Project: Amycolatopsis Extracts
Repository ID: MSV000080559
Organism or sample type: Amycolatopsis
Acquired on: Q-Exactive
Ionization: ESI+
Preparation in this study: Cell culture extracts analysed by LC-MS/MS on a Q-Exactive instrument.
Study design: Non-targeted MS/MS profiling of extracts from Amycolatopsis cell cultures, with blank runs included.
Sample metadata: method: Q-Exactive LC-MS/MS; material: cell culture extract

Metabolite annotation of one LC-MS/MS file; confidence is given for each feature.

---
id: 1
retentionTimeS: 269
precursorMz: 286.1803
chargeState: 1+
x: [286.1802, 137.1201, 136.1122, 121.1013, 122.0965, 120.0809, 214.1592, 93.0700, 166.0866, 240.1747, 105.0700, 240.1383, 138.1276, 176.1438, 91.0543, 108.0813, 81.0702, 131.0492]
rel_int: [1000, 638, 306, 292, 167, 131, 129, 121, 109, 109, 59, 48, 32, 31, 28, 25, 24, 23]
annotation: ["C18H24NO2+ (precursor)", null, "C9H14N+", "C9H13+", "C8H12N+", "C8H10N+", "C15H20N+", "C7H9+", "C9H12NO2+", "C17H22N+", "C8H9+", "C16H18NO+", "C9H16N+", "C12H18N+", "C7H7+", null, null, null]
Ion C18H24NO2+, likely [M+H]+ of C18H23NO2; structure open. Class: Carboxylic acids and derivatives. Confidence 0.75.

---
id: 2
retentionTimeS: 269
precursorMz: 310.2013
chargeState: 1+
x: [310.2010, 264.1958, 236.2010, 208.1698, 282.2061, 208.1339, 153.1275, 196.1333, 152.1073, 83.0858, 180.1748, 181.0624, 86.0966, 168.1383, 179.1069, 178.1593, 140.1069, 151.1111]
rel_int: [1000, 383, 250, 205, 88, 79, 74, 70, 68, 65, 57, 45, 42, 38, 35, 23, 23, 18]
annotation: ["C17H28NO4+ (precursor)", "C16H26NO2+", "C15H26NO+", "C13H22NO+", "C16H28NO3+", "C12H18NO2+", "C10H17O+", "C11H18NO2+", "C9H14NO+", "C6H11+", "C12H22N+", null, "C5H12N+", "C10H18NO+", "C11H15O2+", "C12H20N+", "C8H14NO+", "C10H15O+"]
The ion is C17H28NO4+. Confidence 0.99.

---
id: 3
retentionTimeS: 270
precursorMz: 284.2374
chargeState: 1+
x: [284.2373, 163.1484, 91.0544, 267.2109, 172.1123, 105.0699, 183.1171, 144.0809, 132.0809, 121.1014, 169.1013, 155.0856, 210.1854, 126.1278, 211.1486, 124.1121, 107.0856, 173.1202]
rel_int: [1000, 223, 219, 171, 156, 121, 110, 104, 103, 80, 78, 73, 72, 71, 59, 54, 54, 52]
annotation: ["C20H30N+ (precursor)", "C12H19+", "C7H7+", "C20H27+", "C12H14N+", "C8H9+", "C14H15+", "C10H10N+", "C9H10N+", "C9H13+", "C13H13+", "C12H11+", null, "C8H16N+", "C16H19+", "C8H14N+", "C8H11+", "C12H15N+•"]
Best ion formula, uncertain: C20H30N+. Confidence 0.69.

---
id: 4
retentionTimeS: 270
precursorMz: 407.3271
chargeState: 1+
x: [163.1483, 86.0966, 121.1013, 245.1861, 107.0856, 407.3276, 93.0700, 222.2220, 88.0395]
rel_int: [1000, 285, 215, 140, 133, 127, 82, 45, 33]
annotation: ["C12H19+", "C5H12N+", "C9H13+", "C12H25N2O3+", "C8H11+", "C24H43N2O3+ (precursor)", "C7H9+", "C15H28N+", null]
The ion is C24H43N2O3+. Class: Carboxylic acids and derivatives. Confidence 0.96.

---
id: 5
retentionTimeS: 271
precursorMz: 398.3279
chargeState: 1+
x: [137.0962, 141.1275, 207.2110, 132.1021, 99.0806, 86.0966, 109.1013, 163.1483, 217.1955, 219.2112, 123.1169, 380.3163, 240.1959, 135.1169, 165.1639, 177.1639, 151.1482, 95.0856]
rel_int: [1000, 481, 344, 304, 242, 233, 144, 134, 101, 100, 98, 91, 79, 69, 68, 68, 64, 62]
annotation: ["C9H13O+", "C9H17O+", "C15H27+", "C6H14NO2+", "C6H11O+", "C5H12N+", "C8H13+", "C12H19+", "C16H25+", "C16H27+", "C9H15+", "C23H42NO3+", "C14H26NO2+", "C10H15+", "C12H21+", "C13H21+", "C11H19+", "C7H11+"]
The ion is C23H44NO4+. Confidence 0.94.

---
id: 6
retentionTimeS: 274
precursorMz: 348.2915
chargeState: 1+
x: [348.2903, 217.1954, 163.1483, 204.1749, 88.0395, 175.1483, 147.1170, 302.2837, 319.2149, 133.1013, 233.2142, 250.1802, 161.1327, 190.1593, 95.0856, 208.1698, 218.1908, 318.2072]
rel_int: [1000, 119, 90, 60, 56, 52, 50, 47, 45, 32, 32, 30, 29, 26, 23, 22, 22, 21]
annotation: ["C22H38NO2+ (precursor)", "C16H25+", "C12H19+", "C14H22N+", "C3H6NO2+", "C13H19+", "C11H15+", "C21H36N+", null, "C10H13+", "C16H27N+•", "C15H24NO2+", "C12H17+", "C13H20N+", "C7H11+", "C13H22NO+", "C15H24N+", null]
The ion is C22H38NO2+. Confidence 0.99.

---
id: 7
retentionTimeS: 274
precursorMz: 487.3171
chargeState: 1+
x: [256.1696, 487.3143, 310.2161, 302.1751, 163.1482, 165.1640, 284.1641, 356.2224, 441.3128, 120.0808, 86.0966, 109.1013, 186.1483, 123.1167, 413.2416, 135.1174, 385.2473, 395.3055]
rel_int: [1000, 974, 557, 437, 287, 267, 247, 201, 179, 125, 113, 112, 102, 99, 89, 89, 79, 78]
annotation: ["C17H22NO+", "C28H43N2O5+ (precursor)", "C21H28NO+", "C18H24NO3+", "C12H19+", "C12H21+", "C18H22NO2+", "C22H30NO3+", "C27H41N2O3+", "C8H10N+", "C5H12N+", "C8H13+", "C10H20NO2+", "C9H15+", "C24H33N2O4+", "C10H15+", "C23H33N2O3+", "C26H39N2O+"]
The ion is C28H43N2O5+. Confidence 0.97.

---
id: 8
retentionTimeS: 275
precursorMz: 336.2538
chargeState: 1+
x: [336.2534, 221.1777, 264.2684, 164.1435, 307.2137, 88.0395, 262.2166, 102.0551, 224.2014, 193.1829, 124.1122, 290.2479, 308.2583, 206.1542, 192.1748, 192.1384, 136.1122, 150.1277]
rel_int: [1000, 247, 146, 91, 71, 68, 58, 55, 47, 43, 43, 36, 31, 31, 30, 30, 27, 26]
annotation: ["C20H34NO3+ (precursor)", "C14H23NO+•", "C18H34N+", "C11H18N+", "C18H29NO3+•", "C3H6NO2+", "C17H28NO+", "C4H8NO2+", "C14H26NO+", null, "C8H14N+", "C19H32NO+", "C19H34NO2+", "C13H20NO+", "C13H22N+", "C12H18NO+", "C9H14N+", "C10H16N+"]
The ion is C20H34NO3+. Confidence 0.97.
Structure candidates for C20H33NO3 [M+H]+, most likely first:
0.06 Neovasipyridone C, CCC(=O)C1=CN(CC(C)C)C(C(C)=CC(C)CC)C(C)(O)C1=O
0.06 CC=C(C)C1OC(=O)C=C(N2CCCC2C(CC)(CC)OC)C1C
0.88 not listed

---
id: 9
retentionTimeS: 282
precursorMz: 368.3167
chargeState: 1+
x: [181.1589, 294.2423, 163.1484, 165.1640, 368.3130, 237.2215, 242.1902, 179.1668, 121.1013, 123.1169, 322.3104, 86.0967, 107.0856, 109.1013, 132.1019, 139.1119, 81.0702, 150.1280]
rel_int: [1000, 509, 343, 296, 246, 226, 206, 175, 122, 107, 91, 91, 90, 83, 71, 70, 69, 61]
annotation: ["C12H21O+", "C18H32NO2+", "C12H19+", "C12H21+", "C22H42NO3+ (precursor)", "C16H29O+", null, null, "C9H13+", "C9H15+", "C21H40NO+", "C5H12N+", "C8H11+", "C8H13+", "C6H14NO2+", "C9H15O+", "C6H9+", "C10H16N+"]
Ion C22H42NO3+, likely [M+H]+ of C22H41NO3; structure open. Confidence 0.83.

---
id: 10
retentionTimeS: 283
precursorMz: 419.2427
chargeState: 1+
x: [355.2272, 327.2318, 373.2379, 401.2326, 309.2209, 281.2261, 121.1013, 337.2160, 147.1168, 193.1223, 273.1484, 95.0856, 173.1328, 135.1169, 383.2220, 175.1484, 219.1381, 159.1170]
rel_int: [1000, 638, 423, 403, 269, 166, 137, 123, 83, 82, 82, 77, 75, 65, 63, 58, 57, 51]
annotation: ["C23H31O3+", "C22H31O2+", "C23H33O4+", "C24H33O5+", "C22H29O+", "C21H29+", "C9H13+", "C23H29O2+", "C11H15+", "C12H17O2+", "C17H21O3+", "C7H11+", "C13H17+", "C10H15+", "C24H31O4+", "C13H19+", "C14H19O2+", "C12H15+"]
The ion is C24H35O6+. Confidence 1.00.

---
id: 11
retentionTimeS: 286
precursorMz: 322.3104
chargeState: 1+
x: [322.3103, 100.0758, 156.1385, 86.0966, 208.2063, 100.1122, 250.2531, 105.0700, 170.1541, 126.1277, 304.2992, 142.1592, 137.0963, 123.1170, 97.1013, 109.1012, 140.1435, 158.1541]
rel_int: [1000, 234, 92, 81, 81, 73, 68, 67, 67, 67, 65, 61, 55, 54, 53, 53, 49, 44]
annotation: ["C21H40NO+ (precursor)", "C5H10NO+", "C9H18NO+", "C5H12N+", "C14H26N+", "C6H14N+", "C17H32N+", "C8H9+", "C10H20NO+", "C8H16N+", "C21H38N+", "C9H20N+", "C9H13O+", "C9H15+", "C7H13+", "C8H13+", "C9H18N+", "C9H20NO+"]
Best ion formula, uncertain: C21H40NO+. Confidence 0.81.

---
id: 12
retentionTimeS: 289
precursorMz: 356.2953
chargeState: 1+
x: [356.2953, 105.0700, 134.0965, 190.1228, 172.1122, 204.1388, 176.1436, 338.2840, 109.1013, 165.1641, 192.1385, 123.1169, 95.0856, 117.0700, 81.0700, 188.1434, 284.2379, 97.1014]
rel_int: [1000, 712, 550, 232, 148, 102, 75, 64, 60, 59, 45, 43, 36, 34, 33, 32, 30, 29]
annotation: ["C24H38NO+ (precursor)", "C8H9+", "C9H12N+", "C12H16NO+", "C12H14N+", "C13H18NO+", "C12H18N+", "C24H36N+", "C8H13+", "C12H21+", "C12H18NO+", "C9H15+", "C7H11+", "C9H9+", "C6H9+", "C13H18N+", "C20H30N+", "C7H13+"]
The ion is C24H38NO+. Confidence 0.98.

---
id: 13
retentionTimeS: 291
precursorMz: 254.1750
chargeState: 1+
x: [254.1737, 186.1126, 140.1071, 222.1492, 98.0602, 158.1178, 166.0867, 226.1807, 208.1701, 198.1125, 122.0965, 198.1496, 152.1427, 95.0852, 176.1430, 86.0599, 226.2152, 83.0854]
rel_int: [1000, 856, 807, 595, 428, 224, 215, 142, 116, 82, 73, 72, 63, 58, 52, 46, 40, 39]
annotation: ["C14H24NO3+ (precursor)", "C9H16NO3+", "C8H14NO+", "C13H20NO2+", "C5H8NO+", "C8H16NO2+", "C9H12NO2+", "C13H24NO2+", "C13H22NO+", "C10H16NO3+", "C8H12N+", "C11H20NO2+", "C10H18N+", "C7H11+", "C12H18N+", "C4H8NO+", null, "C6H11+"]
Ion C14H24NO3+, likely [M+H]+ of C14H23NO3; structure open. Confidence 0.78.

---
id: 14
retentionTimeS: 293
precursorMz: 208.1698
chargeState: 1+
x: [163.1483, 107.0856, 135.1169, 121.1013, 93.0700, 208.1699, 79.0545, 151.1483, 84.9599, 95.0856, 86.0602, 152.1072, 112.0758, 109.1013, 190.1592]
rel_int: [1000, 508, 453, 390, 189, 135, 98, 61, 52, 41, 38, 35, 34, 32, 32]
annotation: ["C12H19+", "C8H11+", "C10H15+", "C9H13+", "C7H9+", "C13H22NO+ (precursor)", "C6H7+", "C11H19+", null, "C7H11+", null, null, null, null, null]
The ion is C13H22NO+. Confidence 0.99.

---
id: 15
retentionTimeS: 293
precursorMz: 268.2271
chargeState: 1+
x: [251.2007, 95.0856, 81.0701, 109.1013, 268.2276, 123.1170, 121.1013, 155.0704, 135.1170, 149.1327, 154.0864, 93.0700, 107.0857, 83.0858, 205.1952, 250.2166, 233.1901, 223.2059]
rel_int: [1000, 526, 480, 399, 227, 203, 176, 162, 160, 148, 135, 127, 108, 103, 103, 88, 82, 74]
annotation: ["C16H27O2+", "C7H11+", "C6H9+", "C8H13+", "C16H30NO2+ (precursor)", "C9H15+", "C9H13+", null, "C10H15+", "C11H17+", "C8H12NO2+", "C7H9+", "C8H11+", "C6H11+", "C15H25+", "C16H28NO+", "C16H25O+", "C15H27O+"]
The ion is C16H30NO2+. Confidence 0.97.

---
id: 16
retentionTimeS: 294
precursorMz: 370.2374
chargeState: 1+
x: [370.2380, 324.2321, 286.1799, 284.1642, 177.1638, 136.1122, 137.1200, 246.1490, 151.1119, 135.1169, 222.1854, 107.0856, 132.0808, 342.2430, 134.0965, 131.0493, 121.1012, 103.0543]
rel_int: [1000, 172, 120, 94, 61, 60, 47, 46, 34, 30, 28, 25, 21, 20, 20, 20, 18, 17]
annotation: ["C23H32NO3+ (precursor)", "C22H30NO+", "C18H24NO2+", "C18H22NO2+", "C13H21+", "C9H14N+", null, "C15H20NO2+", "C10H15O+", "C10H15+", "C14H24NO+", "C8H11+", "C9H10N+", "C22H32NO2+", "C9H12N+", "C9H7O+", "C9H13+", "C8H7+"]
The ion is C23H32NO3+. Confidence 1.00.

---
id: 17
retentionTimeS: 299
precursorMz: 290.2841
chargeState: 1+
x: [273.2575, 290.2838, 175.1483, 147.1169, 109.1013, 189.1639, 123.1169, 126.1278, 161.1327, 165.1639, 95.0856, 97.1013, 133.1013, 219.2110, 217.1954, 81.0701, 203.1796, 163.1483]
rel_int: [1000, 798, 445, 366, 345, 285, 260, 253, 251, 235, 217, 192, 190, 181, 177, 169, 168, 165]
annotation: ["C20H33+", "C20H36N+ (precursor)", "C13H19+", "C11H15+", "C8H13+", "C14H21+", "C9H15+", "C8H16N+", "C12H17+", "C12H21+", "C7H11+", "C7H13+", "C10H13+", "C16H27+", "C16H25+", "C6H9+", "C15H23+", "C12H19+"]
The ion is C20H36N+. Confidence 0.99.

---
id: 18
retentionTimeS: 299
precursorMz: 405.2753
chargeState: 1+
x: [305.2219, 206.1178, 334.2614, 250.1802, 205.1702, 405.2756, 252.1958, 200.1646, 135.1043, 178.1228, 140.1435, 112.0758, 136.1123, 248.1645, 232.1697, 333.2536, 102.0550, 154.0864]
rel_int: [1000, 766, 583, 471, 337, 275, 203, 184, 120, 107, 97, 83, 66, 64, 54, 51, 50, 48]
annotation: ["C18H29N2O2+", "C12H16NO2+", "C20H34N2O2+•", "C15H24NO2+", "C13H21N2+", "C23H37N2O4+ (precursor)", "C15H26NO2+", "C11H22NO2+", "C9H13N+•", "C11H16NO+", "C9H18N+", "C6H10NO+", "C9H14N+", "C15H22NO2+", "C15H22NO+", "C20H33N2O2+", "C4H8NO2+", "C8H12NO2+"]
The ion is C23H37N2O4+. Confidence 0.94.

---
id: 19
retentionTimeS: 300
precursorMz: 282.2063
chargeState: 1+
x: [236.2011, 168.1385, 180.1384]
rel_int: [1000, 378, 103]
annotation: ["C15H26NO+", "C10H18NO+", "C11H18NO+"]
Ion C16H28NO3+, likely [M+H]+ of C16H27NO3; structure open. Confidence 0.73.

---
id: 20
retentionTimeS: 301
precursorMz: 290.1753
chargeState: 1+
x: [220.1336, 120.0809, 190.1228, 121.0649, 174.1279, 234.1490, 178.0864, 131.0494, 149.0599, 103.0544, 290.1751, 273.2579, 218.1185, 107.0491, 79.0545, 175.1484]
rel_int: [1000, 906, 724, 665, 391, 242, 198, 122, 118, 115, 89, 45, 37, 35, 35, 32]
annotation: ["C13H18NO2+", "C8H10N+", "C12H16NO+", "C8H9O+", "C12H16N+", "C14H20NO2+", "C10H12NO2+", "C9H7O+", "C9H9O2+", "C8H7+", "C17H24NO3+ (precursor)", null, null, null, null, null]
The ion is C17H24NO3+. Confidence 0.99.

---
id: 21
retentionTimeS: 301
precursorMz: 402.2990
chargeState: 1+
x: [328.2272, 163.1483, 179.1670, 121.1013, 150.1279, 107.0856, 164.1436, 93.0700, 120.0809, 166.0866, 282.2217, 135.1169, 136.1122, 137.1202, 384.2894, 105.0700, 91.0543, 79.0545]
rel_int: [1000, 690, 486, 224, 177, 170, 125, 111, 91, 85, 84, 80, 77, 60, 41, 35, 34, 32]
annotation: ["C21H30NO2+", "C12H19+", null, "C9H13+", "C10H16N+", "C8H11+", "C11H18N+", "C7H9+", "C8H10N+", "C9H12NO2+", "C20H28N+", "C10H15+", "C9H14N+", null, "C25H38NO2+", null, null, null]
Best ion formula, uncertain: C25H40NO3+. Confidence 0.78.

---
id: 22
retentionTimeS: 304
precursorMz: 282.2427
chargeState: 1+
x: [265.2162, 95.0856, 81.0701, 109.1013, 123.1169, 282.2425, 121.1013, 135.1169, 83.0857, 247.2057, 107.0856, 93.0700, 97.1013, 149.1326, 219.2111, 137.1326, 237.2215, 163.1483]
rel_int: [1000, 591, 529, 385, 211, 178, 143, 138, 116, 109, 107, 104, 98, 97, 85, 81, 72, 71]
annotation: ["C17H29O2+", "C7H11+", "C6H9+", "C8H13+", "C9H15+", "C17H32NO2+ (precursor)", "C9H13+", "C10H15+", "C6H11+", "C17H27O+", "C8H11+", "C7H9+", "C7H13+", "C11H17+", "C16H27+", "C10H17+", "C16H29O+", "C12H19+"]
The ion is C17H32NO2+. Confidence 1.00.

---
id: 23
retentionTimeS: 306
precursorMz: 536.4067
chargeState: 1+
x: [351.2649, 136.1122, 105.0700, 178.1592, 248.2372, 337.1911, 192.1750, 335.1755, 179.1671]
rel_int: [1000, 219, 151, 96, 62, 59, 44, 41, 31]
annotation: ["C20H35N2O3+", "C9H14N+", "C8H9+", "C12H20N+", "C17H30N+", null, "C13H22N+", null, null]
The ion is C30H54N3O5+. Another ion of the same compound would help confirm this. Confidence 0.93.

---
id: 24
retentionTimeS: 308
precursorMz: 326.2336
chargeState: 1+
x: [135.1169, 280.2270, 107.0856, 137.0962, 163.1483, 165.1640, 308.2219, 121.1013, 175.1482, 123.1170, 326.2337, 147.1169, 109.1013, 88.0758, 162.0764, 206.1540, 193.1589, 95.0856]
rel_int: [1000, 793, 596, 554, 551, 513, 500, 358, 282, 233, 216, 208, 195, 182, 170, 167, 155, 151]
annotation: ["C10H15+", "C17H30NO2+", "C8H11+", "C9H13O+", "C12H19+", "C12H21+", "C18H30NO3+", "C9H13+", "C13H19+", "C9H15+", "C18H32NO4+ (precursor)", "C11H15+", "C8H13+", "C4H10NO+", "C6H12NO4+", "C13H20NO+", "C13H21O+", "C7H11+"]
Ion C18H32NO4+, likely [M+H]+ of C18H31NO4; structure open. Confidence 0.91.

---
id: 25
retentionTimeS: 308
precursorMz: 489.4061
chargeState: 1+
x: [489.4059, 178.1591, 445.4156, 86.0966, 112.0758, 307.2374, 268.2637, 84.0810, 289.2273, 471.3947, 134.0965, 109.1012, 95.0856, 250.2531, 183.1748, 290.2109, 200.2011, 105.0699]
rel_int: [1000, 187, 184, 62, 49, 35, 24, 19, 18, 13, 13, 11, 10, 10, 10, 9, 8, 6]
annotation: ["C30H53N2O3+ (precursor)", "C12H20N+", "C29H53N2O+", "C5H12N+", "C6H10NO+", "C18H31N2O2+", "C17H34NO+", "C5H10N+", "C18H29N2O+", "C30H51N2O2+", "C9H12N+", "C8H13+", "C7H11+", "C17H32N+", "C12H23O+", "C18H28NO2+", "C12H26NO+", null]
The ion is C30H53N2O3+. Confidence 0.91.

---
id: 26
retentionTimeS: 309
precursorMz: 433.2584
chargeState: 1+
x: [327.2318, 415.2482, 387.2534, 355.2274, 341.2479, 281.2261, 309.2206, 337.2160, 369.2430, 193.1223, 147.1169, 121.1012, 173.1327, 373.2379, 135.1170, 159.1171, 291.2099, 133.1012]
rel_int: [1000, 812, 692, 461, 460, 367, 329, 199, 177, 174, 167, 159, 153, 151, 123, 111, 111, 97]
annotation: ["C22H31O2+", "C25H35O5+", "C24H35O4+", "C23H31O3+", "C23H33O2+", "C21H29+", "C22H29O+", "C23H29O2+", "C24H33O3+", "C12H17O2+", "C11H15+", "C9H13+", "C13H17+", "C23H33O4+", "C10H15+", "C12H15+", "C22H27+", "C10H13+"]
The ion is C25H37O6+. Confidence 0.99.

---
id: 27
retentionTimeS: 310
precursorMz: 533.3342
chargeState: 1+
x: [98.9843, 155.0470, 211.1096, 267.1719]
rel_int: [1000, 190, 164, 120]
annotation: ["H4O4P+", "C4H12O4P+", "C8H20O4P+", "C12H28O4P+"]
The ion is C24H55O8P2+. Class: Organic phosphoric acids and derivatives. Confidence 0.99.
Structure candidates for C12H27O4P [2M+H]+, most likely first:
0.30 Tributyl phosphate, CCCCOP(=O)(OCCCC)OCCCC
0.09 Triisobutyl phosphate, CC(C)COP(=O)(OCC(C)C)OCC(C)C
0.61 not listed

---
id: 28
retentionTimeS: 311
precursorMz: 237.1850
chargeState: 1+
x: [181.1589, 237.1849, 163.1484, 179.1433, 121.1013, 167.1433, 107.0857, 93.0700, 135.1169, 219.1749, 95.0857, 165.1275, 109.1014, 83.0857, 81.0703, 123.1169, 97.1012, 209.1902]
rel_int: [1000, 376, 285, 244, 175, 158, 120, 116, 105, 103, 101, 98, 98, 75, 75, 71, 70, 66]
annotation: ["C12H21O+", "C15H25O2+ (precursor)", "C12H19+", "C12H19O+", "C9H13+", "C11H19O+", "C8H11+", "C7H9+", "C10H15+", "C15H23O+", "C7H11+", "C11H17O+", "C8H13+", "C6H11+", "C6H9+", "C9H15+", "C7H13+", "C14H25O+"]
The ion is C15H25O2+. Confidence 0.99.

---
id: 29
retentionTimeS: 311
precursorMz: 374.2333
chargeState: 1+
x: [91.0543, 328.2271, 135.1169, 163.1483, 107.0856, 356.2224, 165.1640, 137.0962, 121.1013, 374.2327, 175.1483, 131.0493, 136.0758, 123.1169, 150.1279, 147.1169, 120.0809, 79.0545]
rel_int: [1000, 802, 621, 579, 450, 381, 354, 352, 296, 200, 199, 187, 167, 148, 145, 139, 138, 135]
annotation: ["C7H7+", "C21H30NO2+", "C10H15+", "C12H19+", "C8H11+", "C22H30NO3+", "C12H21+", "C9H13O+", "C9H13+", "C22H32NO4+ (precursor)", "C13H19+", "C9H7O+", "C8H10NO+", "C9H15+", "C10H16N+", "C11H15+", "C8H10N+", "C6H7+"]
Ion C22H32NO4+, likely [M+H]+ of C22H31NO4; structure open. Confidence 0.84.
